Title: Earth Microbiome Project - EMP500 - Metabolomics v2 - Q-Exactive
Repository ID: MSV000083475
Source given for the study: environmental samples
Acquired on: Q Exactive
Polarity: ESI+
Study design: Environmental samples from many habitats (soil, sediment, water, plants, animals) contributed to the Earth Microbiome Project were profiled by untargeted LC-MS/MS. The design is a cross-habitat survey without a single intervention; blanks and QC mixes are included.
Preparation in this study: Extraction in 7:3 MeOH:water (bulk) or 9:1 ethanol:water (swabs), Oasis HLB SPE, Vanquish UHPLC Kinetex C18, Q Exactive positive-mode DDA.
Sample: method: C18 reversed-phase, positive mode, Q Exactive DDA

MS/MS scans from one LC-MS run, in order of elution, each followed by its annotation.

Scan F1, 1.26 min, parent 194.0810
58.0656	170	C3H8N+
107.0490	77	C7H7O+ loss of C3H5NO2
135.0439	756	C8H7O2+ loss of C2H5NO
152.0705	999	C8H10NO2+ loss of C2H2O
194.0815	50	precursor
-> Ion formula C10H12NO3+; adduct and structure open. Confidence 1.00.

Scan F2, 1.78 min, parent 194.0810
58.0655	281	C3H8N+
107.0494	52	C7H7O+ loss of C3H5NO2
135.0439	999	C8H7O2+ loss of C2H5NO
152.0705	512	C8H10NO2+ loss of C2H2O
194.0807	33	precursor
-> Ion formula C10H12NO3+; adduct and structure open. Confidence 0.99.
Chance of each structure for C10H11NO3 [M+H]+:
- Phenylacetylglycine, O=C(O)CNC(=O)Cc1ccccc1: 0.21
- not listed: 0.79

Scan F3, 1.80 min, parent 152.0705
59.0734	32
79.0546	37
106.0651	215	C7H8N+ loss of CH2O2
107.0491	999	C7H7O+ loss of CH3NO
109.0280	42	C6H5O2+ loss of C2H5N
109.0514	35
112.8404	34
124.0473	119
125.0598	45	C7H9O2+ loss of HCN
134.0598	277	C8H8NO+ loss of H2O
135.0439	999	C8H7O2+ loss of NH3
152.0705	981	precursor
-> Ion formula C8H10NO2+; adduct and structure open. Confidence 1.00.

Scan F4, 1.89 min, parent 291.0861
123.0440	543	C7H7O2+
139.0388	999	C7H7O3+
147.0439	202	C9H7O2+
151.0390	32	C8H7O3+
161.0595	54	C10H9O2+
165.0545	191	C9H9O3+
179.0699	35	C10H11O3+
207.0650	98	C11H11O4+ loss of C4H4O2
291.0869	53	precursor
-> [M+H]+, C15H14O6, Oc1cc(O)c2c(c1)OC(c1ccc(O)c(O)c1)C(O)C2, epicatechin [level 2] Alternative with the same formula: 3`,4,4`,5,7-Pentahydroxyflavan (Oc1cc(O)c2c(c1)OC(c1ccc(O)c(O)c1)CC2O).

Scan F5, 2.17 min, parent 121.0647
53.0391	32	C4H5+ loss of C4H4O
55.0183	15
77.0388	17
79.0543	24	C6H7+ loss of C2H2O
91.0542	314	C7H7+ loss of CH2O
93.0698	479	C7H9+ loss of CO
95.0491	194	C6H7O+ loss of C2H2
103.0541	473	C8H7+ loss of H2O
105.0445	40
105.0696	57
116.9664	17
121.0647	999	precursor
-> Ion formula C8H9O+; adduct and structure open. Class: Benzene and substituted derivatives. Confidence 1.00.

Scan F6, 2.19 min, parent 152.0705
79.0543	44	C6H7+ loss of C2H3NO2
95.0490	49	C6H7O+ loss of C2H3NO
106.0652	192	C7H8N+ loss of CH2O2
106.0724	30
107.0491	999	C7H7O+ loss of CH3NO
109.0282	65	C6H5O2+ loss of C2H5N
110.0679	41
124.0839	132
125.0596	87	C7H9O2+ loss of HCN
134.0600	285	C8H8NO+ loss of H2O
135.0439	956	C8H7O2+ loss of NH3
152.0704	991	precursor
-> Ion formula C8H10NO2+; adduct and structure open. Confidence 1.00.

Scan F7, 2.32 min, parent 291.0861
119.0489	35	C8H7O+
123.0439	525	C7H7O2+
139.0388	999	C7H7O3+
147.0441	222	C9H7O2+
151.0379	40
161.0592	33	C10H9O2+
165.0541	152	C9H9O3+
207.0644	76	C11H11O4+ loss of C4H4O2
273.0755	31	C15H13O5+ loss of H2O
291.0859	67	precursor
-> C15H14O6, seen as [M+H]+. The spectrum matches epicatechin, Oc1cc(O)c2c(c1)OC(c1ccc(O)c(O)c1)C(O)C2 (MSI level 2). Alternative with the same formula: 3`,4,4`,5,7-Pentahydroxyflavan (Oc1cc(O)c2c(c1)OC(c1ccc(O)c(O)c1)CC2O).

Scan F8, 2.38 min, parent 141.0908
67.0545	115	C5H7+ loss of C3H6O2
72.9374	44
79.0544	273	C6H7+ loss of C2H6O2
81.0700	711	C6H9+ loss of C2H4O2
90.9475	39
95.0489	74	C6H7O+ loss of C2H6O
95.0854	999	C7H11+ loss of CH2O2
97.0649	71	C6H9O+ loss of C2H4O
105.0697	155	C8H9+ loss of 2 H2O
113.9635	134
117.9660	34
123.0803	407	C8H11O+ loss of H2O
131.9738	68
141.0908	148	precursor
-> Ion formula C8H13O2+; adduct and structure open. Confidence 1.00.

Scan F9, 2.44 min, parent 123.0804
55.0183	27	C3H3O+ loss of C5H8
55.0547	35	C4H7+ loss of C4H4O
67.0545	290	C5H7+ loss of C3H4O
72.9374	100
79.0181	20	C5H3O+ loss of C3H8
79.0544	428	C6H7+ loss of C2H4O
81.0700	217	C6H9+ loss of C2H2O
90.9476	70
93.0698	79	C7H9+ loss of CH2O
95.0491	105	C6H7O+ loss of C2H4
95.0855	475	C7H11+ loss of CO
105.0698	113	C8H9+ loss of H2O
113.9636	21
123.0803	999	precursor
-> Ion formula C8H11O+; adduct and structure open. Confidence 1.00.

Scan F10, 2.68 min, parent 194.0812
57.0339	32
58.0656	159	C3H8N+
107.0490	58	C7H7O+ loss of C3H5NO2
121.0647	661	C8H9O+ loss of C2H3NO2
135.0440	579	C8H7O2+ loss of C2H5NO
138.0912	515	C8H12NO+ loss of C2O2
152.0706	999	C8H10NO2+ loss of C2H2O
-> C10H12NO3+; most likely C10H11NO3 as [M+H]+. No structure assigned. Confidence 0.79.
Chance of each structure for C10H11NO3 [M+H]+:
- N-[(E)-2-(2,5-dihydroxyphenyl)ethenyl]acetamide, CC(=O)NC=Cc1cc(O)ccc1O: 0.18
- 1,2-dehydro-N-acetyldopamine, CC(=O)NC=Cc1ccc(O)c(O)c1: 0.10
- O=CC(=O)NCCc1ccc(O)cc1 (in silico): 0.07
- not listed: 0.65

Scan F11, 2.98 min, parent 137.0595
67.0546	30	C5H7+ loss of C3H2O2
81.0699	38	C6H9+ loss of C2O2
91.0542	740	C7H7+ loss of CH2O2
95.0854	25
109.0647	65	C7H9O+ loss of CO
109.1011	52
119.0491	462	C8H7O+ loss of H2O
119.0855	22
122.0361	55
122.0725	41
137.0596	999	precursor
-> Ion formula C8H9O2+; adduct and structure open. Confidence 1.00.
Chance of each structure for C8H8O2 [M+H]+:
- 3-ethylcyclohexa-3,5-diene-1,2-dione, CCC1=CC=CC(=O)C1=O: 0.10
- 4-ethylcyclohexa-3,5-diene-1,2-dione, CCC1=CC(=O)C(=O)C=C1: 0.06
- CC(O)=C1C=CC=CC1=O: 0.04
- 2-hydroxy-3-methylcyclohepta-2,4,6-trien-1-one, Cc1ccccc(=O)c1O: 0.04
- not listed: 0.76

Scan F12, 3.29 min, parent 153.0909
79.0544	438	C6H7+ loss of C3H6O2
81.0700	183	C6H9+ loss of C3H4O2
91.0541	108	C7H7+ loss of C2H6O2
93.0699	475	C7H9+ loss of C2H4O2
95.0491	253	C6H7O+ loss of C3H6O
107.0855	568	C8H11+ loss of CH2O2
108.0524	164
109.0648	229	C7H9O+ loss of C2H4O
111.0804	999	C7H11O+ loss of C2H2O
117.0697	128	C9H9+ loss of 2 H2O
125.0960	264	C8H13O+ loss of CO
135.0803	397	C9H11O+ loss of H2O
136.0474	213
153.0909	692	precursor
-> Ion formula C9H13O2+; adduct and structure open. Confidence 1.00.

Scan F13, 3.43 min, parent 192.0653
94.0651	46	C6H8N+ loss of C4H2O3
122.0600	310	C7H8NO+ loss of C3H2O2
132.0443	40	C8H6NO+ loss of C2H4O2
150.0549	999	C8H8NO2+ loss of C2H2O
192.0653	113	precursor
-> Ion formula C10H10NO3+; adduct and structure open. Confidence 0.99.

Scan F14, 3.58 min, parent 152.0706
79.0543	59	C6H7+ loss of C2H3NO2
106.0652	191	C7H8N+ loss of CH2O2
107.0491	978	C7H7O+ loss of CH3NO
109.0283	70	C6H5O2+ loss of C2H5N
123.0440	70	C7H7O2+ loss of CH3N
134.0599	270	C8H8NO+ loss of H2O
135.0439	992	C8H7O2+ loss of NH3
152.0708	999	precursor
-> Ion formula C8H10NO2+; adduct and structure open. Class: Phenols. Confidence 1.00.

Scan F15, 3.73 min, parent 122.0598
55.0183	48	C3H3O+ loss of C4H5N
67.0545	72	C5H7+ loss of C2HNO
94.0651	999	C6H8N+ loss of CO
95.0491	117	C6H7O+ loss of HCN
122.0600	474	precursor
-> Ion formula C7H8NO+; adduct and structure open. Confidence 1.00.

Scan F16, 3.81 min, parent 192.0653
94.0651	35
122.0599	276	C7H8NO+ loss of C3H2O2
123.0439	34
132.0442	41	C8H6NO+ loss of C2H4O2
150.0549	999	C8H8NO2+ loss of C2H2O
192.0653	518	precursor
-> Ion formula C10H10NO3+; adduct and structure open. Confidence 0.99.

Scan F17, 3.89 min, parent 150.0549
94.0651	305	C6H8N+ loss of C2O2
104.0494	39
106.0367	40
122.0599	999	C7H8NO+ loss of CO
132.0443	86	C8H6NO+ loss of H2O
150.0545	432	precursor
-> Ion formula C8H8NO2+; adduct and structure open. Confidence 1.00.

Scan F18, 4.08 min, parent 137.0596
67.0545	27	C5H7+ loss of C3H2O2
69.0337	14	C4H5O+ loss of C4H4O
79.0543	39	C6H7+ loss of C2H2O2
81.0337	12	C5H5O+ loss of C3H4O
81.0700	105	C6H9+ loss of C2O2
91.0542	52	C7H7+ loss of CH2O2
93.0697	12	C7H9+ loss of CO2
95.0490	19	C6H7O+ loss of C2H2O
95.0854	32
109.0647	173	C7H9O+ loss of CO
109.1012	14
119.0490	21	C8H7O+ loss of H2O
119.0853	10
137.0596	999	precursor
-> Ion formula C8H9O2+; adduct and structure open. Confidence 1.00.

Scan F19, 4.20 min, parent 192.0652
94.0650	42	C6H8N+ loss of C4H2O3
122.0599	274	C7H8NO+ loss of C3H2O2
123.0440	40
132.0442	36
150.0549	999	C8H8NO2+ loss of C2H2O
192.0653	548	precursor
-> Ion formula C10H10NO3+; adduct and structure open. Confidence 0.99.

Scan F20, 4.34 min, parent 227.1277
55.0547	154	C4H7+
67.0545	186	C5H7+
79.0543	116	C6H7+
81.0701	120	C6H9+
83.0856	142	C6H11+
93.0699	92	C7H9+
97.1012	443	C7H13+
107.0854	203	C8H11+
109.1010	136	C8H13+
125.0960	572	C8H13O+
135.0801	83	C9H11O+ loss of C3H8O3
181.1779	81
189.1119	269	C9H17O4+ loss of C3H2
227.1275	999	precursor
-> Ion formula C12H19O4+; adduct and structure open. Confidence 1.00.

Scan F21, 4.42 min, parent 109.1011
55.0547	70	C4H7+ loss of C4H6
67.0545	999	C5H7+ loss of C3H6
69.0701	37
79.0543	55	C6H7+ loss of C2H6
81.0700	295	C6H9+ loss of C2H4
107.0854	37
109.1011	884	precursor
-> Ion formula C8H13+; adduct and structure open. Confidence 1.00.

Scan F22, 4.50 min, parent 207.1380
67.0546	150	C5H7+
79.0544	325	C6H7+
81.0700	154	C6H9+
91.0542	278	C7H7+
93.0699	999	C7H9+
105.0699	235	C8H9+
119.0855	195	C9H11+ loss of C4H8O2
133.1012	185	C10H13+ loss of C3H6O2
145.1011	143	C11H13+ loss of C2H6O2
147.1168	951	C11H15+ loss of C2H4O2
161.1324	156	C12H17+ loss of CH2O2
171.1168	341	C13H15+ loss of 2 H2O
189.1273	265	C13H17O+ loss of H2O
207.1379	444	precursor
-> Ion formula C13H19O2+; adduct and structure open. Confidence 1.00.

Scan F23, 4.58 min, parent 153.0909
55.0547	227	C4H7+ loss of C5H6O2
67.0545	197	C5H7+ loss of C4H6O2
79.0543	846	C6H7+ loss of C3H6O2
81.0700	299	C6H9+ loss of C3H4O2
83.0492	343	C5H7O+ loss of C4H6O
93.0698	449	C7H9+ loss of C2H4O2
97.1011	147	C7H13+ loss of C2O2
107.0854	999	C8H11+ loss of CH2O2
109.0647	139	C7H9O+ loss of C2H4O
111.0803	657	C7H11O+ loss of C2H2O
117.0697	133	C9H9+ loss of 2 H2O
125.0960	897	C8H13O+ loss of CO
135.0803	500	C9H11O+ loss of H2O
153.0909	714	precursor
-> Ion formula C9H13O2+; adduct and structure open. Confidence 1.00.

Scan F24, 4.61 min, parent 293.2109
67.0545	203	C5H7+
81.0700	258	C6H9+
93.0699	242	C7H9+
95.0491	228	C6H7O+
95.0854	283	C7H11+
107.0854	192	C8H11+
109.1011	172	C8H13+
119.0854	173	C9H11+
137.0960	190	C9H13O+
149.0960	202	C10H13O+
151.1116	371	C10H15O+
163.1116	270	C11H15O+
275.2001	508	C18H27O2+ loss of H2O
293.2101	999	precursor
-> Ion formula C18H29O3+; adduct and structure open. Confidence 1.00.

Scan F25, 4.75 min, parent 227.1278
67.0545	352	C5H7+
81.0701	283	C6H9+
93.0698	335	C7H9+
97.1011	392	C7H13+
107.0854	375	C8H11+
109.1012	339	C8H13+
111.0440	409	C6H7O2+
121.1011	363
125.0960	546	C8H13O+
135.1166	437	C10H15+ loss of C2H4O4
153.1273	591	C10H17O+ loss of C2H2O3
163.1115	501	C11H15O+ loss of CH2O2 + H2O
181.1217	294	C11H17O2+ loss of CH2O2
227.1270	999	precursor
-> Ion formula C12H19O4+; adduct and structure open. Confidence 1.00.

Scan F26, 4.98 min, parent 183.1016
71.0494	249	C4H7O+
81.0700	325	C6H9+
93.0699	356	C7H9+ loss of C3H6O3
95.0855	647	C7H11+ loss of C3H4O3
97.0648	489	C6H9O+ loss of C4H6O2
99.0440	571	C5H7O2+ loss of C5H8O
109.1012	285	C8H13+ loss of C2H2O3
119.0855	316	C9H11+ loss of CH2O2 + H2O
123.0804	636	C8H11O+ loss of C2H4O2
125.0597	924	C7H9O2+ loss of C3H6O
137.0960	628	C9H13O+ loss of CH2O2
147.0803	237	C10H11O+ loss of 2 H2O
165.0910	999	C10H13O2+ loss of H2O
183.1013	593	precursor
-> Ion formula C10H15O3+; adduct and structure open. Confidence 1.00.

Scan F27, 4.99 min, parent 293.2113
67.0546	220	C5H7+
69.0702	180	C5H9+
81.0700	265	C6H9+
93.0699	235	C7H9+
95.0492	276	C6H7O+
95.0855	302	C7H11+
107.0855	203	C8H11+
119.0855	187	C9H11+
137.0961	240	C9H13O+
149.0961	253	C10H13O+
151.1117	392	C10H15O+
163.1117	178	C11H15O+
275.2005	489	C18H27O2+ loss of H2O
293.2106	999	precursor
-> Ion formula C18H29O3+; adduct and structure open. Confidence 1.00.

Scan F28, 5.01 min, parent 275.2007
81.0701	122	C6H9+
91.0542	116	C7H7+
93.0699	124	C7H9+
95.0855	121	C7H11+
105.0699	224	C8H9+
107.0854	95	C8H11+
119.0855	167	C9H11+
131.0854	113	C10H11+
133.1011	208	C10H13+
145.1012	138	C11H13+
147.1168	218	C11H15+
159.1169	109	C12H15+
257.1902	167	C18H25O+ loss of H2O
275.2004	999	precursor
-> Ion formula C18H27O2+; adduct and structure open. Class: Fatty Acyls. Confidence 1.00.

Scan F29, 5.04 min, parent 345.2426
107.0855	179	C8H11+
119.0855	156	C9H11+
123.0804	313	C8H11O+
147.1167	152	C11H15+
159.1170	307	C12H15+
161.1324	316	C12H17+
253.1951	278	C19H25+ loss of C3H8O3
269.1902	261	C19H25O+ loss of C3H8O2
271.2056	999	C19H27O+ loss of C3H6O2
281.2263	223	C21H29+ loss of CH2O2 + H2O
299.2368	447	C21H31O+ loss of CH2O2
309.2208	221	C22H29O+ loss of 2 H2O
327.2318	679	C22H31O2+ loss of H2O
345.2427	252	precursor
-> Ion formula C22H33O3+; adduct and structure open. Class: Steroids and steroid derivatives. Confidence 1.00.

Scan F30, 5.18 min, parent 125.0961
55.0184	163	C3H3O+ loss of C5H10
55.0548	616	C4H7+ loss of C4H6O
57.0339	87	C3H5O+ loss of C5H8
67.0546	160	C5H7+ loss of C3H6O
69.0338	190	C4H5O+ loss of C4H8
69.0702	219	C5H9+ loss of C3H4O
79.0544	404	C6H7+ loss of C2H6O
81.0701	355	C6H9+ loss of C2H4O
83.0493	853	C5H7O+ loss of C3H6
84.9598	219
97.0649	110	C6H9O+ loss of C2H4
97.1012	170	C7H13+ loss of CO
107.0855	322	C8H11+ loss of H2O
125.0962	999	precursor
-> Ion formula C8H13O+; adduct and structure open. Confidence 0.99.

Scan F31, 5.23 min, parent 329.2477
81.0700	166	C6H9+
107.0855	223	C8H11+
109.1012	233	C8H13+
121.1011	225
133.1011	162	C10H13+
135.1168	284	C10H15+
145.1012	245	C11H13+
147.1168	331	C11H15+
149.1325	155	C11H17+
159.1169	227	C12H15+
161.1325	287	C12H17+
173.1324	250	C13H17+
255.2107	999	C19H27+ loss of C3H6O2
329.2474	890	precursor
-> Level 3: related to the [M+H-H2O]+ ion of Androsterone, CC12CCC3C(CCC4CC(O)CCC43C)C1CCC2=O, with +C3H4O (+56.0262 Da). That gives C22H33O2+. The scaffold is a hypothesis.

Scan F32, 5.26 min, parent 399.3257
69.0702	170	C5H9+
81.0700	177	C6H9+
95.0855	187	C7H11+
107.0855	236	C8H11+
109.1012	278	C8H13+
121.1012	126
133.1012	118	C10H13+
145.1012	193	C11H13+
147.1167	125	C11H15+
159.1169	182	C12H15+
213.1638	148	C16H21+
271.2054	128	C19H27O+
381.3160	253	C27H41O+ loss of H2O
399.3256	999	precursor
-> Ion formula C27H43O2+; adduct and structure open. Class: Steroids and steroid derivatives. Confidence 1.00.

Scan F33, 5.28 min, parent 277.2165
67.0546	283	C5H7+
79.0544	291	C6H7+
81.0700	337	C6H9+
93.0699	568	C7H9+
95.0856	260	C7H11+
105.0699	165	C8H9+
107.0855	367	C8H11+
119.0855	176	C9H11+
121.1011	371
133.1011	211	C10H13+
135.1168	381	C10H15+
147.1168	172	C11H15+
149.1325	267	C11H17+
277.2159	999	precursor
-> Ion formula C18H29O2+; adduct and structure open. Confidence 1.00.
